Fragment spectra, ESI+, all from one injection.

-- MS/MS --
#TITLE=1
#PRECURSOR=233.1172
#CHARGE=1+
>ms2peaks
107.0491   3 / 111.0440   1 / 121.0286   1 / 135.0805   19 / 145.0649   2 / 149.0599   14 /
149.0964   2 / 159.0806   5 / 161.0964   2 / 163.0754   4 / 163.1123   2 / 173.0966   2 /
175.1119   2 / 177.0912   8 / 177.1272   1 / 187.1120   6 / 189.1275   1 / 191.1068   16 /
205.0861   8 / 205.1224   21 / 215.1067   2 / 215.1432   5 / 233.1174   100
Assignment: Composition C14H17O3+; not identified further. RT 7.9 min.
Fragment ions: 107.0491 C7H7O+; 111.0440 C6H7O2+; 121.0286 C7H5O2+; 135.0805 C9H11O+ (loss of C5H6O2); 145.0649 C10H9O+ (loss of C4H8O2); 149.0599 C9H9O2+ (loss of C5H8O); 149.0964 C10H13O+ (loss of C4H4O2); 159.0806 C11H11O+ (loss of C3H6O2); 161.0964 C11H13O+ (loss of C3H4O2); 163.0754 C10H11O2+ (loss of C4H6O); 163.1123 C11H15O+ (loss of C3H2O2); 173.0966 C12H13O+ (loss of C2H4O2); 175.1119 C12H15O+ (loss of C2H2O2); 177.0912 C11H13O2+ (loss of C3H4O); 177.1272 C12H17O+ (loss of C2O2); 187.1120 C13H15O+ (loss of CH2O2); 189.1275 C13H17O+ (loss of CO2); 191.1068 C12H15O2+ (loss of C2H2O); 205.0861 C12H13O3+ (loss of C2H4); 205.1224 C13H17O2+ (loss of CO); 215.1067 C14H15O2+ (loss of H2O); 233.1174 C14H17O3+ precursor

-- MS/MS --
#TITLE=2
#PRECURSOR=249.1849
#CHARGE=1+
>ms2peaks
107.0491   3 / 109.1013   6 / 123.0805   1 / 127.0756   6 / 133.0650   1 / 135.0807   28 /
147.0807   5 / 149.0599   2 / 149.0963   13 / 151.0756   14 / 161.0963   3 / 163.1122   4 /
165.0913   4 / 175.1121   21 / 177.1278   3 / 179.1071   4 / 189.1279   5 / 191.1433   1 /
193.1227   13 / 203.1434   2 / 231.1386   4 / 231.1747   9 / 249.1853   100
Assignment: Composition C16H25O2+; not identified further. RT 8.6 min.
Fragment ions: 107.0491 C7H7O+; 109.1013 C8H13+; 123.0805 C8H11O+; 127.0756 C7H11O2+; 133.0650 C9H9O+; 135.0807 C9H11O+; 147.0807 C10H11O+; 149.0599 C9H9O2+; 149.0963 C10H13O+; 151.0756 C9H11O2+ (loss of C7H14); 161.0963 C11H13O+ (loss of C5H12O); 163.1122 C11H15O+ (loss of C5H10O); 165.0913 C10H13O2+ (loss of C6H12); 175.1121 C12H15O+ (loss of C4H10O); 177.1278 C12H17O+ (loss of C4H8O); 179.1071 C11H15O2+ (loss of C5H10); 189.1279 C13H17O+ (loss of C3H8O); 191.1433 C13H19O+ (loss of C3H6O); 193.1227 C12H17O2+ (loss of C4H8); 203.1434 C14H19O+ (loss of C2H6O); 231.1747 C16H23O+ (loss of H2O); 249.1853 C16H25O2+ precursor

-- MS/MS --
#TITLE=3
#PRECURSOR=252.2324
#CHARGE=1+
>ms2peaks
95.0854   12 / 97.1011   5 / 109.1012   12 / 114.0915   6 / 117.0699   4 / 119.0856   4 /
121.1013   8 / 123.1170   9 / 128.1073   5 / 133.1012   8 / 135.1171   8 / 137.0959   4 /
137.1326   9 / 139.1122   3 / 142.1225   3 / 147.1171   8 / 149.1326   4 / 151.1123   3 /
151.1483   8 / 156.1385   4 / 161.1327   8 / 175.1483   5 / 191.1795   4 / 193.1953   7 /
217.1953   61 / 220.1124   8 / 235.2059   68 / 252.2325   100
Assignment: Composition C16H30NO+; not identified further. Class: Fatty Acyls. RT 8.7 min.
Fragment ions: 95.0854 C7H11+; 97.1011 C7H13+; 109.1012 C8H13+; 114.0915 C6H12NO+; 117.0699 C9H9+; 119.0856 C9H11+; 121.1013 C9H13+; 123.1170 C9H15+; 128.1073 C7H14NO+; 133.1012 C10H13+; 135.1171 C10H15+; 137.0959 C9H13O+; 137.1326 C10H17+; 139.1122 C9H15O+; 142.1225 C8H16NO+; 149.1326 C11H17+; 151.1123 C10H15O+; 151.1483 C11H19+; 156.1385 C9H18NO+ (loss of C7H12); 175.1483 C13H19+ (loss of C3H11NO); 191.1795 C14H23+ (loss of C2H7NO); 193.1953 C14H25+ (loss of C2H5NO); 217.1953 C16H25+ (loss of H2O + NH3); 235.2059 C16H27O+ (loss of NH3); 252.2325 C16H30NO+ precursor

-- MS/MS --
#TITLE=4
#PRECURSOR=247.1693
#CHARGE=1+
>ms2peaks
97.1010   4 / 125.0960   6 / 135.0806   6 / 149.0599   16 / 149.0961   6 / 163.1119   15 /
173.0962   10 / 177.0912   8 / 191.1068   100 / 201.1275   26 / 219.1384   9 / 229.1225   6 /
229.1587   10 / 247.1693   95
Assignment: Composition C16H23O2+; not identified further. RT 8.7 min.
Fragment ions: 97.1010 C7H13+; 125.0960 C8H13O+; 135.0806 C9H11O+; 149.0599 C9H9O2+ (loss of C7H14); 149.0961 C10H13O+ (loss of C6H10O); 163.1119 C11H15O+ (loss of C5H8O); 173.0962 C12H13O+ (loss of C4H10O); 177.0912 C11H13O2+ (loss of C5H10); 191.1068 C12H15O2+ (loss of C4H8); 201.1275 C14H17O+ (loss of C2H6O); 219.1384 C14H19O2+ (loss of C2H4); 229.1587 C16H21O+ (loss of H2O); 247.1693 C16H23O2+ precursor

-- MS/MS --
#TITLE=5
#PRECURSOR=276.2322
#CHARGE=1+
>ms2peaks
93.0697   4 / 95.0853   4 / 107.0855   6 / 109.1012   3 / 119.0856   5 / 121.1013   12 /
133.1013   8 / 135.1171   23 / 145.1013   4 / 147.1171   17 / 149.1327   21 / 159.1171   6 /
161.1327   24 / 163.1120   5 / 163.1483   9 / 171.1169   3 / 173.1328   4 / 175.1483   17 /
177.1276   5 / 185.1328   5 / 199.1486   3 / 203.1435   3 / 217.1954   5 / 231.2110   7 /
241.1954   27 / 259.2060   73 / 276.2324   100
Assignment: Composition C18H30NO+; not identified further. RT 9.3 min.
Fragment ions: 93.0697 C7H9+; 95.0853 C7H11+; 107.0855 C8H11+; 109.1012 C8H13+; 119.0856 C9H11+; 121.1013 C9H13+; 133.1013 C10H13+; 135.1171 C10H15+; 145.1013 C11H13+; 147.1171 C11H15+; 149.1327 C11H17+; 159.1171 C12H15+; 161.1327 C12H17+; 163.1120 C11H15O+; 163.1483 C12H19+; 173.1328 C13H17+; 175.1483 C13H19+; 177.1276 C12H17O+ (loss of C6H13N); 199.1486 C15H19+ (loss of C3H11NO); 203.1435 C14H19O+ (loss of C4H11N); 217.1954 C16H25+ (loss of C2H5NO); 231.2110 C17H27+ (loss of CH3NO); 241.1954 C18H25+ (loss of H2O + NH3); 259.2060 C18H27O+ (loss of NH3); 276.2324 C18H30NO+ precursor

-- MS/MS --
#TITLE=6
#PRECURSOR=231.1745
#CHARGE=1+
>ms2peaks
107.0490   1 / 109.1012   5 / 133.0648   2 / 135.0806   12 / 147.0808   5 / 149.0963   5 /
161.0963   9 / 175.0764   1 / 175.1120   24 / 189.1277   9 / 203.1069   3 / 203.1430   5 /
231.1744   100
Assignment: Composition C16H23O+; not identified further. RT 9.5 min.
Fragment ions: 107.0490 C7H7O+; 109.1012 C8H13+; 133.0648 C9H9O+ (loss of C7H14); 135.0806 C9H11O+ (loss of C7H12); 147.0808 C10H11O+ (loss of C6H12); 149.0963 C10H13O+ (loss of C6H10); 161.0963 C11H13O+ (loss of C5H10); 175.1120 C12H15O+ (loss of C4H8); 189.1277 C13H17O+ (loss of C3H6); 203.1430 C14H19O+ (loss of C2H4); 231.1744 C16H23O+ precursor

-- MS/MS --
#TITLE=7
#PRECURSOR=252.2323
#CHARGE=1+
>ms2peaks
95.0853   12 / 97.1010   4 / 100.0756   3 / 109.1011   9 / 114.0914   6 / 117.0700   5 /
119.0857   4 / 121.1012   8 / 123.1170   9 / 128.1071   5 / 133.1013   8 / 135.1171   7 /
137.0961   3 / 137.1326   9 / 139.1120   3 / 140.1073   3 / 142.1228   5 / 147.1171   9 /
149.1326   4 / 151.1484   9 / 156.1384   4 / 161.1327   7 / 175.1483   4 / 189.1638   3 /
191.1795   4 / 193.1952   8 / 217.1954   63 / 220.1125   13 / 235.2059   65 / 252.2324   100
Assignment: Composition C16H30NO+; not identified further. Class: Fatty Acyls. RT 9.6 min.
Fragment ions: 95.0853 C7H11+; 97.1010 C7H13+; 100.0756 C5H10NO+; 109.1011 C8H13+; 114.0914 C6H12NO+; 117.0700 C9H9+; 119.0857 C9H11+; 121.1012 C9H13+; 123.1170 C9H15+; 128.1071 C7H14NO+; 133.1013 C10H13+; 135.1171 C10H15+; 137.0961 C9H13O+; 137.1326 C10H17+; 139.1120 C9H15O+; 140.1073 C8H14NO+; 142.1228 C8H16NO+; 149.1326 C11H17+; 151.1484 C11H19+; 156.1384 C9H18NO+ (loss of C7H12); 175.1483 C13H19+ (loss of C3H11NO); 189.1638 C14H21+ (loss of C2H9NO); 191.1795 C14H23+ (loss of C2H7NO); 193.1952 C14H25+ (loss of C2H5NO); 217.1954 C16H25+ (loss of H2O + NH3); 235.2059 C16H27O+ (loss of NH3); 252.2324 C16H30NO+ precursor

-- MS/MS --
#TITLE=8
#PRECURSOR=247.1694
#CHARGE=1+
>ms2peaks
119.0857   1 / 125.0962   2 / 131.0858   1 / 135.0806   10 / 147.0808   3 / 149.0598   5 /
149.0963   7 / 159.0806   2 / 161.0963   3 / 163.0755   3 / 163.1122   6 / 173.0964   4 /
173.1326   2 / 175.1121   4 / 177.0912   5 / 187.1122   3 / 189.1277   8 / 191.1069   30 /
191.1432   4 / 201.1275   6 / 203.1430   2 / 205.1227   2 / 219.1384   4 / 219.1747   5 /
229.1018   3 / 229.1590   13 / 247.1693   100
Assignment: Composition C16H23O2+; not identified further. RT 9.7 min.
Fragment ions: 119.0857 C9H11+; 125.0962 C8H13O+; 131.0858 C10H11+; 135.0806 C9H11O+; 147.0808 C10H11O+; 149.0598 C9H9O2+ (loss of C7H14); 149.0963 C10H13O+ (loss of C6H10O); 159.0806 C11H11O+ (loss of C5H12O); 161.0963 C11H13O+ (loss of C5H10O); 163.0755 C10H11O2+ (loss of C6H12); 163.1122 C11H15O+ (loss of C5H8O); 173.0964 C12H13O+ (loss of C4H10O); 173.1326 C13H17+ (loss of C3H6O2); 175.1121 C12H15O+ (loss of C4H8O); 177.0912 C11H13O2+ (loss of C5H10); 187.1122 C13H15O+ (loss of C3H8O); 189.1277 C13H17O+ (loss of C3H6O); 191.1069 C12H15O2+ (loss of C4H8); 191.1432 C13H19O+ (loss of C3H4O); 201.1275 C14H17O+ (loss of C2H6O); 203.1430 C14H19O+ (loss of C2H4O); 205.1227 C13H17O2+ (loss of C3H6); 219.1384 C14H19O2+ (loss of C2H4); 219.1747 C15H23O+ (loss of CO); 229.1590 C16H21O+ (loss of H2O); 247.1693 C16H23O2+ precursor

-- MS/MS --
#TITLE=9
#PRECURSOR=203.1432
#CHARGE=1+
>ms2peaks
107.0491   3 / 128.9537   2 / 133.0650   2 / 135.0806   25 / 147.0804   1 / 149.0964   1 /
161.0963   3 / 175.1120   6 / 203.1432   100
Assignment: Composition C14H19O+; not identified further. RT 9.8 min.
Fragment ions: 107.0491 C7H7O+ (loss of C7H12); 133.0650 C9H9O+ (loss of C5H10); 135.0806 C9H11O+ (loss of C5H8); 147.0804 C10H11O+ (loss of C4H8); 149.0964 C10H13O+ (loss of C4H6); 161.0963 C11H13O+ (loss of C3H6); 175.1120 C12H15O+ (loss of C2H4); 203.1432 C14H19O+ precursor

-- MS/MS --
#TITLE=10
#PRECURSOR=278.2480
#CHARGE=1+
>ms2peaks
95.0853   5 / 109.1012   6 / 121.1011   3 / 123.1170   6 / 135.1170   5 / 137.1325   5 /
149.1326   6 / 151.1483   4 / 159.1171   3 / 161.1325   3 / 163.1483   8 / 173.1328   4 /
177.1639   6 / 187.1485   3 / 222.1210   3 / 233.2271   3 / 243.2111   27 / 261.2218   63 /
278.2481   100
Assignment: Composition C18H32NO+; not identified further. RT 9.8 min.
Fragment ions: 95.0853 C7H11+; 109.1012 C8H13+; 121.1011 C9H13+; 123.1170 C9H15+; 135.1170 C10H15+; 137.1325 C10H17+; 149.1326 C11H17+; 151.1483 C11H19+; 161.1325 C12H17+; 163.1483 C12H19+; 177.1639 C13H21+; 233.2271 C17H29+ (loss of CH3NO); 243.2111 C18H27+ (loss of H2O + NH3); 261.2218 C18H29O+ (loss of NH3); 278.2481 C18H32NO+ precursor

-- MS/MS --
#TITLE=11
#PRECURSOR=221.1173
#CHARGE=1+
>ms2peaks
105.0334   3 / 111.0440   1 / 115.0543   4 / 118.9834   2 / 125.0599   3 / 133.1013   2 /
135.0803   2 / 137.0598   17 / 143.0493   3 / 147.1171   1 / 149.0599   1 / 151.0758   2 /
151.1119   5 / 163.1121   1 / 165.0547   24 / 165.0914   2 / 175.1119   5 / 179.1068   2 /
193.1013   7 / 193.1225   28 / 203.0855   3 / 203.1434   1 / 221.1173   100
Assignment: Composition C13H17O3+; not identified further. RT 10.2 min.
Fragment ions: 105.0334 C7H5O+; 111.0440 C6H7O2+; 115.0543 C9H7+; 125.0599 C7H9O2+ (loss of C6H8O); 133.1013 C10H13+ (loss of C3H4O3); 135.0803 C9H11O+ (loss of C4H6O2); 137.0598 C8H9O2+ (loss of C5H8O); 143.0493 C10H7O+ (loss of C3H10O2); 147.1171 C11H15+ (loss of C2H2O3); 149.0599 C9H9O2+ (loss of C4H8O); 151.0758 C9H11O2+ (loss of C4H6O); 151.1119 C10H15O+ (loss of C3H2O2); 163.1121 C11H15O+ (loss of C2H2O2); 165.0547 C9H9O3+ (loss of C4H8); 165.0914 C10H13O2+ (loss of C3H4O); 175.1119 C12H15O+ (loss of CH2O2); 179.1068 C11H15O2+ (loss of C2H2O); 193.1225 C12H17O2+ (loss of CO); 221.1173 C13H17O3+ precursor

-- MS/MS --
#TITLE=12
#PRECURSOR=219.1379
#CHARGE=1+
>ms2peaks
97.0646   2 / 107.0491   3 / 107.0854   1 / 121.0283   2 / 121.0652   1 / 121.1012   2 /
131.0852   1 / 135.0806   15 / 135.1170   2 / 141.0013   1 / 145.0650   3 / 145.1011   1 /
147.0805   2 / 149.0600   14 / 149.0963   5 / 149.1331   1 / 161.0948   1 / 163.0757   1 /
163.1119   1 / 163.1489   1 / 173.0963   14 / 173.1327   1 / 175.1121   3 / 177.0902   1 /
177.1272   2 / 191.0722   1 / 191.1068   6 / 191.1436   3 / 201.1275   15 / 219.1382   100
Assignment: Composition C14H19O2+; not identified further. RT 10.3 min.
Fragment ions: 97.0646 C6H9O+; 107.0491 C7H7O+; 107.0854 C8H11+; 121.0283 C7H5O2+ (loss of C7H14); 121.0652 C8H9O+ (loss of C6H10O); 121.1012 C9H13+ (loss of C5H6O2); 131.0852 C10H11+ (loss of C4H8O2); 135.0806 C9H11O+ (loss of C5H8O); 135.1170 C10H15+ (loss of C4H4O2); 145.0650 C10H9O+ (loss of C4H10O); 145.1011 C11H13+ (loss of C3H6O2); 147.0805 C10H11O+ (loss of C4H8O); 149.0600 C9H9O2+ (loss of C5H10); 149.0963 C10H13O+ (loss of C4H6O); 149.1331 C11H17+ (loss of C3H2O2); 163.0757 C10H11O2+ (loss of C4H8); 163.1119 C11H15O+ (loss of C3H4O); 163.1489 C12H19+ (loss of C2O2); 173.0963 C12H13O+ (loss of C2H6O); 173.1327 C13H17+ (loss of CH2O2); 175.1121 C12H15O+ (loss of C2H4O); 177.0902 C11H13O2+ (loss of C3H6); 177.1272 C12H17O+ (loss of C2H2O); 191.1068 C12H15O2+ (loss of C2H4); 191.1436 C13H19O+ (loss of CO); 201.1275 C14H17O+ (loss of H2O); 219.1382 C14H19O2+ precursor

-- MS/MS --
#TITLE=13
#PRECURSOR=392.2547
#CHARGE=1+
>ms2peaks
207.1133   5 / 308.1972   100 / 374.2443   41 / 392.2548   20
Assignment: Likely formula C21H33N3O4 ([M+H]+, ion C21H34N3O4+). Class: Benzene and substituted derivatives. RT 10.5 min.
Structure candidates for C21H33N3O4 [M+H]+, most likely first: 0.04 CC(C)(C)C(=O)Nc1cc(NC(=O)C(C)(C)C)c(O)c(NC(=O)C(C)(C)C)c1 (in silico); 0.04 CC(C)CC(=O)Nc1cc(NC(=O)CC(C)C)c(O)c(NC(=O)CC(C)C)c1 (in silico); 0.03 CCCCC(=O)Nc1cc(NC(=O)CCCC)c(O)c(NC(=O)CCCC)c1 (in silico); 0.89 none of these
Fragment ions: 207.1133 C11H15N2O2+; 308.1972 C16H26N3O3+ (loss of C5H8O); 374.2443 C21H32N3O3+ (loss of H2O); 392.2548 C21H34N3O4+ precursor

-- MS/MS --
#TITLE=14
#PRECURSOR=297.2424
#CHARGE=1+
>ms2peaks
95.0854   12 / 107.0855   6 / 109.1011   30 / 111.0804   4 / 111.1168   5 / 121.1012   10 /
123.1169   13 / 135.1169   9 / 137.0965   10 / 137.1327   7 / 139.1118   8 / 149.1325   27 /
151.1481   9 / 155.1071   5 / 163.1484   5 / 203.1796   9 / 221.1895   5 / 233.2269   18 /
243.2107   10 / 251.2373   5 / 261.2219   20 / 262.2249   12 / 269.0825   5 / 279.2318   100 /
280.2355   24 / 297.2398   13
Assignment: Composition C18H33O3+; not identified further. RT 10.7 min.
Fragment ions: 95.0854 C7H11+; 107.0855 C8H11+; 109.1011 C8H13+; 111.0804 C7H11O+; 111.1168 C8H15+; 121.1012 C9H13+; 123.1169 C9H15+; 135.1169 C10H15+; 137.0965 C9H13O+; 137.1327 C10H17+; 139.1118 C9H15O+; 149.1325 C11H17+; 151.1481 C11H19+; 155.1071 C9H15O2+; 163.1484 C12H19+; 203.1796 C15H23+ (loss of C3H10O3); 221.1895 C15H25O+ (loss of C3H8O2); 233.2269 C17H29+ (loss of CH2O2 + H2O); 243.2107 C18H27+ (loss of 3 H2O); 251.2373 C17H31O+ (loss of CH2O2); 261.2219 C18H29O+ (loss of 2 H2O); 279.2318 C18H31O2+ (loss of H2O); 297.2398 C18H33O3+ precursor

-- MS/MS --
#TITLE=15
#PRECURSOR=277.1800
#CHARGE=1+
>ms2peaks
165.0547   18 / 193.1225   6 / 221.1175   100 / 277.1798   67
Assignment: Composition C17H25O3+; not identified further. RT 10.8 min.
Fragment ions: 165.0547 C9H9O3+; 193.1225 C12H17O2+ (loss of C5H8O); 221.1175 C13H17O3+ (loss of C4H8); 277.1798 C17H25O3+ precursor

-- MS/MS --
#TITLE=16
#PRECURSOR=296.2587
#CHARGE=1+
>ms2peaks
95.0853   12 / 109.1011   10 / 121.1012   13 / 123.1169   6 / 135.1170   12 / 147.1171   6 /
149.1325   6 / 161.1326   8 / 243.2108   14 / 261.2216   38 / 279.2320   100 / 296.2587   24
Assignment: Composition C18H34NO2+; not identified further. RT 11.1 min.
Fragment ions: 95.0853 C7H11+; 109.1011 C8H13+; 121.1012 C9H13+; 123.1169 C9H15+; 135.1170 C10H15+; 147.1171 C11H15+; 149.1325 C11H17+; 161.1326 C12H17+; 243.2108 C18H27+ (loss of 2 H2O + NH3); 261.2216 C18H29O+ (loss of H2O + NH3); 279.2320 C18H31O2+ (loss of NH3); 296.2587 C18H34NO2+ precursor

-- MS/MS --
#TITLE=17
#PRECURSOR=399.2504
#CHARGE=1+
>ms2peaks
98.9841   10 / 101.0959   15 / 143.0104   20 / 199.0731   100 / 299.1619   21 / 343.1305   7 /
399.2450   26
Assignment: Tentative: Tri(butoxyethyl)phosphate (C18H39O7P, [M+H]+), O=P(OCCOCCCC)(OCCOCCCC)OCCOCCCC, or a close isomer. RT 11.6 min.
Fragment ions: 98.9841 H4O4P+; 101.0959 C6H13O+; 143.0104 C2H8O5P+; 199.0731 C6H16O5P+; 299.1619 C12H28O6P+

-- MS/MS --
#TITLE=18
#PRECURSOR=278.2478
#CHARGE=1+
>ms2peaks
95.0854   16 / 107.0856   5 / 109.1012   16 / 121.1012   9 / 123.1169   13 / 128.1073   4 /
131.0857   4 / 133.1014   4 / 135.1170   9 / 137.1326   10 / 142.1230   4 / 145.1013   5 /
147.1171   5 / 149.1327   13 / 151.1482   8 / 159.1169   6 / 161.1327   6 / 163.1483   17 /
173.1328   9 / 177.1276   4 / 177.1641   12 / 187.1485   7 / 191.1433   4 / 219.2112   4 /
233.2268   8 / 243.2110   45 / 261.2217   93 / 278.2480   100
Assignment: Composition C18H32NO+; not identified further. RT 11.7 min.
Fragment ions: 95.0854 C7H11+; 107.0856 C8H11+; 109.1012 C8H13+; 121.1012 C9H13+; 123.1169 C9H15+; 128.1073 C7H14NO+; 131.0857 C10H11+; 133.1014 C10H13+; 135.1170 C10H15+; 137.1326 C10H17+; 142.1230 C8H16NO+; 145.1013 C11H13+; 147.1171 C11H15+; 149.1327 C11H17+; 151.1482 C11H19+; 161.1327 C12H17+; 163.1483 C12H19+; 177.1276 C12H17O+; 177.1641 C13H21+; 191.1433 C13H19O+ (loss of C5H13N); 219.2112 C16H27+ (loss of C2H5NO); 233.2268 C17H29+ (loss of CH3NO); 243.2110 C18H27+ (loss of H2O + NH3); 261.2217 C18H29O+ (loss of NH3); 278.2480 C18H32NO+ precursor

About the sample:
Sample origin: Homo sapiens
Mass spectrometer: LTQ Orbitrap Velos
Study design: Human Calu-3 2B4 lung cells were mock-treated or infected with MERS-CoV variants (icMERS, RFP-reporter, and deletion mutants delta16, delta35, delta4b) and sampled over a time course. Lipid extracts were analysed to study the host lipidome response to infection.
Run details: treatment: MERS-CoV delta16 mutant infection; material: Calu-3 2B4 cells; time: 18 hours; method: lipidomics, positive mode
Title: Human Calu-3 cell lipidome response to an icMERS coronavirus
